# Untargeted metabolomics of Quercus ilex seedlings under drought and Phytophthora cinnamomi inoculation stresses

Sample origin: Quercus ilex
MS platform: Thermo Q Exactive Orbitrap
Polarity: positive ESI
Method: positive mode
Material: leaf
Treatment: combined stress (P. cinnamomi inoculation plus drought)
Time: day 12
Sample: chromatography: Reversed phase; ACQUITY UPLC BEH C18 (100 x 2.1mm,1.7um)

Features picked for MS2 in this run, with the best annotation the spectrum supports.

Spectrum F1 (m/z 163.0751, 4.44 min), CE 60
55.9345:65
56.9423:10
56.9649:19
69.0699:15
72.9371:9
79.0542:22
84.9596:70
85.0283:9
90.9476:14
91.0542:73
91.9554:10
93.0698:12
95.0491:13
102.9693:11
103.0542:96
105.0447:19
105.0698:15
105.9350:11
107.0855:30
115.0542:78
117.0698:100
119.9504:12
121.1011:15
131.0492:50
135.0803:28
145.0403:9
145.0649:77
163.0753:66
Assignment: The ion is C10H11O2+. Confidence 1.00.
Fragment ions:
79.0542: C6H7+ (loss of C4H4O2)
85.0283: C4H5O2+ (loss of C6H6)
91.0542: C7H7+ (loss of C3H4O2)
93.0698: C7H9+ (loss of C3H2O2)
95.0491: C6H7O+ (loss of C4H4O)
103.0542: C8H7+ (loss of C2H4O2)
105.0698: C8H9+ (loss of C2H2O2)
107.0855: C8H11+ (loss of C2O2)
115.0542: C9H7+ (loss of CH4O2)
117.0698: C9H9+ (loss of CH2O2)
131.0492: C9H7O+ (loss of CH4O)
135.0803: C9H11O+ (loss of CO)
145.0649: C10H9O+ (loss of H2O)
163.0753: C10H11O2+ precursor

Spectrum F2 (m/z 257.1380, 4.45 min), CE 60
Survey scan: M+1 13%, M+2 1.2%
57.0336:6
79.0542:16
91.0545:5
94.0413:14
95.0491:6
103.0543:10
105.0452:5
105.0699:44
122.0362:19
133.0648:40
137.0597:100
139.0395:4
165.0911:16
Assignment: Ion C13H21O5+, likely [M+H]+ of C13H20O5; structure open. Confidence 0.99.
Fragment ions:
57.0336: C3H5O+
79.0542: C6H7+
91.0545: C7H7+
94.0413: C6H6O+•
95.0491: C6H7O+
103.0543: C8H7+
105.0699: C8H9+
122.0362: C7H6O2+•
133.0648: C9H9O+
137.0597: C8H9O2+
139.0395: C7H7O3+
165.0911: C10H13O2+ (loss of C3H8O3)
Ranked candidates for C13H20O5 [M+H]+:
2-[4-(3-Hydroxypropyl)-2-methoxyphenoxy]-1,3-propanediol, COc1cc(CCCO)ccc1OC(CO)CO, p=50%
other, p=50%

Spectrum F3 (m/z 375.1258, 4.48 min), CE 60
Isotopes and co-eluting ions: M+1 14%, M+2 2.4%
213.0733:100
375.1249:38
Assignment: Ion C14H24NaO10+, likely [M+Na]+ of C14H24O10; structure open. Confidence 0.97.
Fragment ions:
213.0733: C8H14NaO5+
375.1249: C14H24NaO10+ precursor

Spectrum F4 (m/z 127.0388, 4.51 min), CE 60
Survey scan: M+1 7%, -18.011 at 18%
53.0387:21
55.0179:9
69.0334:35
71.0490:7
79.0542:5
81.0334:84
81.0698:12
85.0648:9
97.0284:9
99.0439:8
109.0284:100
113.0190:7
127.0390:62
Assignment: The ion is C6H7O3+. Likely class: Organooxygen compounds. Confidence 1.00.
Fragment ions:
53.0387: C4H5+ (loss of C2H2O3)
55.0179: C3H3O+ (loss of C3H4O2)
69.0334: C4H5O+ (loss of C2H2O2)
71.0490: C4H7O+ (loss of C2O2)
81.0334: C5H5O+ (loss of CH2O2)
97.0284: C5H5O2+ (loss of CH2O)
99.0439: C5H7O2+ (loss of CO)
109.0284: C6H5O2+ (loss of H2O)
127.0390: C6H7O3+ precursor

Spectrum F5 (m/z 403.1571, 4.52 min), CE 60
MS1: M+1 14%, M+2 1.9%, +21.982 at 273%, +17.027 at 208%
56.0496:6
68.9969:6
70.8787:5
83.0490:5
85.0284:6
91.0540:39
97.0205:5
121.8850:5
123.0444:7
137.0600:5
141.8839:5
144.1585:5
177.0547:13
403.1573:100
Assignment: Ion C16H28NaO10+, likely [M+Na]+ of C16H28O10; structure open. This ion alone may not settle the call. Confidence 0.92.
Fragment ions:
68.9969: C3HO2+
83.0490: C5H7O+
85.0284: C4H5O2+
91.0540: C7H7+
123.0444: C7H7O2+
137.0600: C8H9O2+
177.0547: C10H9O3+
403.1573: C16H28NaO10+ precursor

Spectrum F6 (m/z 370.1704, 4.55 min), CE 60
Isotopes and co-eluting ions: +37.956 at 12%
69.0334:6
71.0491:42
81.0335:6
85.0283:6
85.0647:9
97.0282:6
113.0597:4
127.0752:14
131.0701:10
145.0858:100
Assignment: Ion C14H28NO10+, likely [M+NH4]+ of C14H24O10; structure open. Confidence 0.98.
Fragment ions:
69.0334: C4H5O+
71.0491: C4H7O+
81.0335: C5H5O+
85.0283: C4H5O2+
85.0647: C5H9O+
97.0282: C5H5O2+
113.0597: C6H9O2+
127.0752: C7H11O2+
131.0701: C6H11O3+
145.0858: C7H13O3+

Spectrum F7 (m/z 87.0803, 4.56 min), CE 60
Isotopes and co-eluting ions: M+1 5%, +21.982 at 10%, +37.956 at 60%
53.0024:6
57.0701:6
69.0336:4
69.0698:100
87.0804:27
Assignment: Ion C5H11O+, likely [M+H]+ of C5H10O; structure open. Confidence 0.99.
Fragment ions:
57.0701: C4H9+ (loss of CH2O)
69.0698: C5H9+ (loss of H2O)
87.0804: C5H11O+ precursor
Ranked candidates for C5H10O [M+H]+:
Cyclopentanol, OC1CCCC1, p=25%
2-Methyltetrahydrofuran, CC1CCCO1, p=5%
Isoprenol, C=C(C)CCO, p=4%
Tetrahydropyran, C1CCOCC1, p=3%
other, p=63%

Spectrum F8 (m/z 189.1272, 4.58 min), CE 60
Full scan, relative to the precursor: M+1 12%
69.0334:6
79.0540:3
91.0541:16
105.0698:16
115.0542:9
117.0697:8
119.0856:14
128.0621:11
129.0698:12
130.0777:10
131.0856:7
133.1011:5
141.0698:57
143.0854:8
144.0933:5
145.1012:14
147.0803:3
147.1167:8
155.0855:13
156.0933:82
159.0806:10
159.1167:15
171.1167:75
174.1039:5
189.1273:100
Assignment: The ion is C13H17O+. Confidence 1.00.
Fragment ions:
69.0334: C4H5O+
79.0540: C6H7+
91.0541: C7H7+ (loss of C6H10O)
105.0698: C8H9+ (loss of C5H8O)
115.0542: C9H7+ (loss of C4H10O)
117.0697: C9H9+ (loss of C4H8O)
119.0856: C9H11+ (loss of C4H6O)
128.0621: C10H8+•
129.0698: C10H9+ (loss of C3H8O)
130.0777: C10H10+•
131.0856: C10H11+ (loss of C3H6O)
133.1011: C10H13+ (loss of C3H4O)
141.0698: C11H9+ (loss of C2H8O)
143.0854: C11H11+ (loss of C2H6O)
145.1012: C11H13+ (loss of C2H4O)
147.0803: C10H11O+ (loss of C3H6)
147.1167: C11H15+ (loss of C2H2O)
155.0855: C12H11+ (loss of CH6O)
156.0933: C12H12+•
159.0806: C11H11O+ (loss of C2H6)
159.1167: C12H15+ (loss of CH2O)
171.1167: C13H15+ (loss of H2O)
189.1273: C13H17O+ precursor

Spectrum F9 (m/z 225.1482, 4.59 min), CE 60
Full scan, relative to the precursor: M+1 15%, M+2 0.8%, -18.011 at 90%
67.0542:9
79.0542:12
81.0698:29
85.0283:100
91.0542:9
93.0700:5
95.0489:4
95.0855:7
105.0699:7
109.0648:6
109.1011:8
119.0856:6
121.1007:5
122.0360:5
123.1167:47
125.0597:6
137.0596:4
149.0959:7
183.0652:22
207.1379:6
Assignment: The ion is C13H21O3+. Confidence 1.00.
Fragment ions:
67.0542: C5H7+
79.0542: C6H7+
81.0698: C6H9+
85.0283: C4H5O2+
91.0542: C7H7+
93.0700: C7H9+
95.0489: C6H7O+
95.0855: C7H11+
105.0699: C8H9+
109.0648: C7H9O+
109.1011: C8H13+
119.0856: C9H11+
121.1007: C9H13+
123.1167: C9H15+
125.0597: C7H9O2+
137.0596: C8H9O2+ (loss of C5H12O)
149.0959: C10H13O+ (loss of C3H8O2)
207.1379: C13H19O2+ (loss of H2O)

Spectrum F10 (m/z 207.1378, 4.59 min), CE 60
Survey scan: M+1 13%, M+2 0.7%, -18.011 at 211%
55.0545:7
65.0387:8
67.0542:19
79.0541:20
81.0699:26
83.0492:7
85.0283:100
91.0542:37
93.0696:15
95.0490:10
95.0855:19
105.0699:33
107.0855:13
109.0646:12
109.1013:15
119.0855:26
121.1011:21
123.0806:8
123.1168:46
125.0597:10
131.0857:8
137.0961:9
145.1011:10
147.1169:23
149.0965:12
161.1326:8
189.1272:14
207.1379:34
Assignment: The ion is C13H19O2+. Confidence 0.99.
Fragment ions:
55.0545: C4H7+
65.0387: C5H5+
67.0542: C5H7+
79.0541: C6H7+
81.0699: C6H9+
83.0492: C5H7O+
85.0283: C4H5O2+
91.0542: C7H7+
93.0696: C7H9+
95.0490: C6H7O+
95.0855: C7H11+
105.0699: C8H9+
107.0855: C8H11+
109.0646: C7H9O+ (loss of C6H10O)
109.1013: C8H13+ (loss of C5H6O2)
119.0855: C9H11+ (loss of C4H8O2)
121.1011: C9H13+ (loss of C4H6O2)
123.0806: C8H11O+ (loss of C5H8O)
123.1168: C9H15+ (loss of C4H4O2)
125.0597: C7H9O2+ (loss of C6H10)
131.0857: C10H11+ (loss of C3H8O2)
137.0961: C9H13O+ (loss of C4H6O)
145.1011: C11H13+ (loss of C2H6O2)
147.1169: C11H15+ (loss of C2H4O2)
149.0965: C10H13O+ (loss of C3H6O)
161.1326: C12H17+ (loss of CH2O2)
189.1272: C13H17O+ (loss of H2O)
207.1379: C13H19O2+ precursor

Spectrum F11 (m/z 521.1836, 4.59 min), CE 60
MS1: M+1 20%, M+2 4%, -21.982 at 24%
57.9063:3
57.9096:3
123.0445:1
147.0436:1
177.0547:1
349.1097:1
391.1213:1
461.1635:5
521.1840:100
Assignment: Ion C20H34NaO14+, likely [M+Na]+ of C20H34O14; structure open. Confidence 0.93.
Fragment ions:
123.0445: C7H7O2+
147.0436: C9H7O2+
177.0547: C10H9O3+
349.1097: C12H22NaO10+
391.1213: C14H24NaO11+
461.1635: C18H30NaO12+ (loss of C2H4O2)
521.1840: C20H34NaO14+ precursor

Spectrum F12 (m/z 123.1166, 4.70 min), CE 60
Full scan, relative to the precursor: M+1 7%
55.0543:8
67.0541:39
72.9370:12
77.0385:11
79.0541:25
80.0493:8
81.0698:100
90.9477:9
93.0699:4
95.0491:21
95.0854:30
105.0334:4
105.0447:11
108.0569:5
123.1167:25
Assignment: The ion is C9H15+. Confidence 1.00.
Fragment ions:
55.0543: C4H7+ (loss of C5H8)
67.0541: C5H7+ (loss of C4H8)
79.0541: C6H7+ (loss of C3H8)
81.0698: C6H9+ (loss of C3H6)
93.0699: C7H9+ (loss of C2H6)
95.0854: C7H11+ (loss of C2H4)
123.1167: C9H15+ precursor
